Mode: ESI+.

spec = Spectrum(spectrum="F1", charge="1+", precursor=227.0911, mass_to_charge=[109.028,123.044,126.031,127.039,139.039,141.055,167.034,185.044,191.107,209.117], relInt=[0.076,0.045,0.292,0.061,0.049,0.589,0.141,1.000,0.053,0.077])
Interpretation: Likely formula C11H14O5 ([M+H]+, ion C11H15O5+). Estimated probability 0.99. Retention time: 619 s.
Peaks: m/z 109.028 C6H5O2+ | m/z 123.044 C7H7O2+ | m/z 126.031 C6H6O3+• | m/z 127.039 C6H7O3+ | m/z 139.039 C7H7O3+ | m/z 141.055 C7H9O3+ | m/z 167.034 C8H7O4+ | m/z 185.044 C8H9O5+

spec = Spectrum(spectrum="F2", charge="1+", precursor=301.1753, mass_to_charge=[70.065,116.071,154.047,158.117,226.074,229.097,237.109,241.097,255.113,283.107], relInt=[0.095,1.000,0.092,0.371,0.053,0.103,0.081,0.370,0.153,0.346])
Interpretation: Likely formula C14H24N2O5 ([M+H]+, ion C14H25N2O5+). Estimated probability 0.99. Retention time: 615 s.
Peaks: m/z 70.065 C4H8N+ | m/z 116.071 C5H10NO2+ | m/z 158.117 C8H16NO2+

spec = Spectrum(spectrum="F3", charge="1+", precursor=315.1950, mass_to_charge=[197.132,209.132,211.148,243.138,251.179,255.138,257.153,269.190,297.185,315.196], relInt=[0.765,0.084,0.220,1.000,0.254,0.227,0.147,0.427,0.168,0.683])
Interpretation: Ion formula C20H27O3+; adduct and structure open. Estimated probability 1.00. Retention time: 614 s.
Peaks: m/z 197.132 C15H17+ | m/z 209.132 C16H17+ | m/z 211.148 C16H19+ | m/z 243.138 C16H19O2+ | m/z 251.179 C19H23+ | m/z 255.138 C17H19O2+ | m/z 257.153 C17H21O2+ | m/z 269.190 C19H25O+ | m/z 297.185 C20H25O2+ | m/z 315.196 C20H27O3+ precursor

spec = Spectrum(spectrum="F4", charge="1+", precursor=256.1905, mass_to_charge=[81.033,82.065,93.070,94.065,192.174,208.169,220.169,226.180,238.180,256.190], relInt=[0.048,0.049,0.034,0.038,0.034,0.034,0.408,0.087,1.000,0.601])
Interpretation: Ion formula C14H26NO3+; adduct and structure open. Estimated probability 1.00. Retention time: 614 s.
Peaks: m/z 81.033 C5H5O+ | m/z 82.065 C5H8N+ | m/z 220.169 C14H22NO+ | m/z 226.180 C13H24NO2+ | m/z 238.180 C14H24NO2+ | m/z 256.190 C14H26NO3+ precursor

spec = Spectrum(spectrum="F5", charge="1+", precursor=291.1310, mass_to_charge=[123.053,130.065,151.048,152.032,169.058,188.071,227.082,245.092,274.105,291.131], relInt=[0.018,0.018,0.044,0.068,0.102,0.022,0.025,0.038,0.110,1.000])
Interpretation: Likely formula C13H20N2O4 ([M+Na]+, ion C13H20N2NaO4+). Estimated probability 0.99. Retention time: 619 s.
Peaks: m/z 123.053 C4H8N2NaO+ | m/z 130.065 C9H8N+ | m/z 151.048 C5H8N2NaO2+ | m/z 152.032 C5H7NNaO3+ | m/z 169.058 C5H10N2NaO3+ | m/z 188.071 C11H10NO2+ | m/z 274.105 C13H17NNaO4+ | m/z 291.131 C13H20N2NaO4+ precursor

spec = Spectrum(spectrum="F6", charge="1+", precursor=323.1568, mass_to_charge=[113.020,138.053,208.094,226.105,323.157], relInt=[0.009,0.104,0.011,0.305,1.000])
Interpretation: Likely formula C14H24N2O5 ([M+Na]+, ion C14H24N2NaO5+). Estimated probability 0.99. Retention time: 615 s.
Peaks: m/z 138.053 C5H9NNaO2+ | m/z 226.105 C9H17NNaO4+ | m/z 323.157 C14H24N2NaO5+ precursor

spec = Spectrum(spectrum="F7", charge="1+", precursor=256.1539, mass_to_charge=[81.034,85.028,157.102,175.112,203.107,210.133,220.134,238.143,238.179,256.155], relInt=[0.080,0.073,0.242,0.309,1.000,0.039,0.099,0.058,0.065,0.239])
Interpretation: Likely formula C13H18O4 ([M+NH4]+, ion C13H22NO4+). Estimated probability 0.94. Retention time: 617 s.
Peaks: m/z 81.034 C5H5O+ | m/z 85.028 C4H5O2+ | m/z 157.102 C12H13+ | m/z 175.112 C12H15O+ | m/z 203.107 C13H15O2+ | m/z 220.134 C13H18NO2+ | m/z 238.143 C13H20NO3+ | m/z 256.155 C13H22NO4+ precursor

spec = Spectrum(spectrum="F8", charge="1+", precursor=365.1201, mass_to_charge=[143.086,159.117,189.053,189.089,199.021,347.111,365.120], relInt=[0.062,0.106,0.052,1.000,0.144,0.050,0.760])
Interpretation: Likely formula C16H22O8 ([M+Na]+, ion C16H22NaO8+). Estimated probability 0.94. Retention time: 614 s.
Peaks: m/z 143.086 C11H11+ | m/z 159.117 C12H15+ | m/z 189.053 C9H10NaO3+ | m/z 189.089 C10H14NaO2+ | m/z 199.021 C6H8NaO6+ | m/z 347.111 C16H20NaO7+ | m/z 365.120 C16H22NaO8+ precursor

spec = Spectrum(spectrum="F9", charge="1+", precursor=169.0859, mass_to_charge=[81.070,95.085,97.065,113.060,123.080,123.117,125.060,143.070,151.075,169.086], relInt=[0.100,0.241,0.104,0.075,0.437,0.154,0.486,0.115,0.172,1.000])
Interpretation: Ion formula C9H13O3+; adduct and structure open. Estimated probability 0.99. Retention time: 616 s.
Peaks: m/z 81.070 C6H9+ | m/z 95.085 C7H11+ | m/z 97.065 C6H9O+ | m/z 113.060 C6H9O2+ | m/z 123.080 C8H11O+ | m/z 125.060 C7H9O2+ | m/z 143.070 C7H11O3+ | m/z 151.075 C9H11O2+ | m/z 169.086 C9H13O3+ precursor

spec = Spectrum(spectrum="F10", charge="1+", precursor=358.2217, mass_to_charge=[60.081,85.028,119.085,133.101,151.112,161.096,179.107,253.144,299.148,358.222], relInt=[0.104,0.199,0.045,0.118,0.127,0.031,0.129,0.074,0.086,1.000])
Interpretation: Fragments are those of a acylcarnitine. Mass fits CAR 11:2;O2, C18H31NO6, as [M+H]+. Retention time: 618 s.
Peaks: m/z 60.081 C3H10N+ | m/z 85.028 C4H5O2+ | m/z 119.085 C9H11+ | m/z 133.101 C10H13+ | m/z 151.112 C10H15O+ | m/z 161.096 C11H13O+ | m/z 179.107 C11H15O2+ | m/z 253.144 C14H21O4+ | m/z 299.148 C15H23O6+ | m/z 358.222 C18H32NO6+ precursor

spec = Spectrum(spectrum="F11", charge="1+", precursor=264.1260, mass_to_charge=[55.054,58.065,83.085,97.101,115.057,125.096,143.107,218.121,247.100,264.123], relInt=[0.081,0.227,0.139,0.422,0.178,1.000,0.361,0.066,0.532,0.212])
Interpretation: Likely formula C11H21NO4S ([M+H]+, ion C11H22NO4S+). Estimated probability 0.97. Retention time: 615 s.
Possible structures for C11H21NO4S [M+H]+ (probability): CCCCCC(CC(=O)O)SCC(N)C(=O)O (in silico) (15%) | 8-(2-amino-2-carboxyethyl)sulfanyloctanoic acid, NC(CSCCCCCCCC(=O)O)C(=O)O (4%) | something else (81%)
Peaks: m/z 55.054 C4H7+ | m/z 58.065 C3H8N+ | m/z 83.085 C6H11+ | m/z 97.101 C7H13+ | m/z 115.057 C6H11S+ | m/z 125.096 C8H13O+ | m/z 143.107 C8H15O2+ | m/z 218.121 C10H20NO2S+ | m/z 247.100 C11H19O4S+

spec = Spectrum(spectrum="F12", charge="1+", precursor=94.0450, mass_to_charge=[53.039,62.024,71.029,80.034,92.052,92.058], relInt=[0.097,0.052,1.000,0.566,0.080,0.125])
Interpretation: No annotation. Retention time: 614 s.

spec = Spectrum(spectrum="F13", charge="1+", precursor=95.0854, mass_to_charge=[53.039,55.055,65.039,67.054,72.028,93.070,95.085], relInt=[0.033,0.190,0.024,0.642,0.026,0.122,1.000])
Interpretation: Ion formula C7H11+; adduct and structure open. Estimated probability 1.00. Possibly an in-source product of F9. Retention time: 616 s.
Peaks: m/z 53.039 C4H5+ | m/z 55.055 C4H7+ | m/z 67.054 C5H7+ | m/z 95.085 C7H11+ precursor

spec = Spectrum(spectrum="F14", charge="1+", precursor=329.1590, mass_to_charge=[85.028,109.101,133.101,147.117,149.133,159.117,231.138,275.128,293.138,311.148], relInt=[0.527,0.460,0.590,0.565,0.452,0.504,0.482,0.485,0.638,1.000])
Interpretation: Likely formula C16H24O7 ([M+H]+, ion C16H25O7+). Estimated probability 0.83. Retention time: 615 s.
Peaks: m/z 85.028 C4H5O2+ | m/z 109.101 C8H13+ | m/z 133.101 C10H13+ | m/z 147.117 C11H15+ | m/z 149.133 C11H17+ | m/z 159.117 C12H15+ | m/z 231.138 C15H19O2+ | m/z 275.128 C16H19O4+ | m/z 293.138 C16H21O5+ | m/z 311.148 C16H23O6+

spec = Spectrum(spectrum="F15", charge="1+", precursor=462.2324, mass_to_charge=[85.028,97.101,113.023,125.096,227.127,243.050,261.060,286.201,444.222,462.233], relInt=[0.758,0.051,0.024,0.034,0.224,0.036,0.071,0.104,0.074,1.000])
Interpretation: Ion formula C21H36NO10+; adduct and structure open. Estimated probability 0.99. Retention time: 614 s.
Peaks: m/z 85.028 C4H5O2+ | m/z 97.101 C7H13+ | m/z 125.096 C8H13O+ | m/z 227.127 C12H19O4+ | m/z 243.050 C10H11O7+ | m/z 261.060 C10H13O8+ | m/z 286.201 C15H28NO4+ | m/z 444.222 C21H34NO9+ | m/z 462.233 C21H36NO10+ precursor

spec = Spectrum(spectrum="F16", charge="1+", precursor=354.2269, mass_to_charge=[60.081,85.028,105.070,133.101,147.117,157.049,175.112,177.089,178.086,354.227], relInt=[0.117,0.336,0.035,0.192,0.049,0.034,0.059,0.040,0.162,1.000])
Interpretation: Level 3: CAR 12:3;O | C19H31NO5 | [M+H]+. Retention time: 615 s.
Peaks: m/z 60.081 C3H10N+ | m/z 85.028 C4H5O2+ | m/z 105.070 C8H9+ | m/z 133.101 C10H13+ | m/z 147.117 C11H15+ | m/z 157.049 C7H9O4+ | m/z 175.112 C12H15O+ | m/z 178.086 C10H12NO2+ | m/z 354.227 C19H32NO5+ precursor

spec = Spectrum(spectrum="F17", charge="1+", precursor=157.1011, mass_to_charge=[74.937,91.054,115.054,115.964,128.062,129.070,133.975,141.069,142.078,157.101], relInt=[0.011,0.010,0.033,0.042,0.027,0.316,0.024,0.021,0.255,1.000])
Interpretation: Ion formula C12H13+; adduct and structure open. Estimated probability 1.00. Retention time: 617 s.
Peaks: m/z 115.054 C9H7+ | m/z 129.070 C10H9+ | m/z 141.069 C11H9+ | m/z 142.078 C11H10+• | m/z 157.101 C12H13+ precursor

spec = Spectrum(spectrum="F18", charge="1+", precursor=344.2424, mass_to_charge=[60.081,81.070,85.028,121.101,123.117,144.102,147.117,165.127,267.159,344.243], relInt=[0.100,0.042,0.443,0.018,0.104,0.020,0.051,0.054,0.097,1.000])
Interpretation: Fragments are those of a acylcarnitine. Mass fits CAR 11:1;O, C18H33NO5, as [M+H]+. Retention time: 618 s.
Peaks: m/z 60.081 C3H10N+ | m/z 81.070 C6H9+ | m/z 85.028 C4H5O2+ | m/z 121.101 C9H13+ | m/z 123.117 C9H15+ | m/z 144.102 C7H14NO2+ | m/z 147.117 C11H15+ | m/z 165.127 C11H17O+ | m/z 267.159 C15H23O4+ | m/z 344.243 C18H34NO5+ precursor

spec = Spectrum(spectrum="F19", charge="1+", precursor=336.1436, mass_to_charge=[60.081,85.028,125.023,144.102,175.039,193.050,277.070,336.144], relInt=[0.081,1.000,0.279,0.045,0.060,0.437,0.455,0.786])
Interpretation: Ion formula C17H22NO6+; adduct and structure open. Estimated probability 0.94. Retention time: 620 s.
Peaks: m/z 60.081 C3H10N+ | m/z 85.028 C4H5O2+ | m/z 125.023 C6H5O3+ | m/z 144.102 C7H14NO2+ | m/z 175.039 C10H7O3+ | m/z 193.050 C10H9O4+ | m/z 277.070 C14H13O6+ | m/z 336.144 C17H22NO6+ precursor

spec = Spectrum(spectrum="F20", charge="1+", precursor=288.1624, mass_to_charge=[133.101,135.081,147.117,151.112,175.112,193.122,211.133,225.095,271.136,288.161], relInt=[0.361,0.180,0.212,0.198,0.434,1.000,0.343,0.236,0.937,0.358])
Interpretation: The ion is best explained as C14H26NO3S+. Retention time: 618 s.
Peaks: m/z 133.101 C10H13+ | m/z 135.081 C9H11O+ | m/z 147.117 C11H15+ | m/z 151.112 C10H15O+ | m/z 175.112 C12H15O+ | m/z 193.122 C12H17O2+ | m/z 211.133 C12H19O3+ | m/z 225.095 C12H17O2S+ | m/z 271.136 C14H23O3S+ | m/z 288.161 C14H26NO3S+ precursor

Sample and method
Source: Homo sapiens
Sample metadata: material: urine; method: LC-MS/MS positive, data-dependent MS2 setting IE0; treatment: smokers
Project: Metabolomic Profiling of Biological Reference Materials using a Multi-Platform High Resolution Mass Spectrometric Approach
Tags: Metabolomics, Biofluid
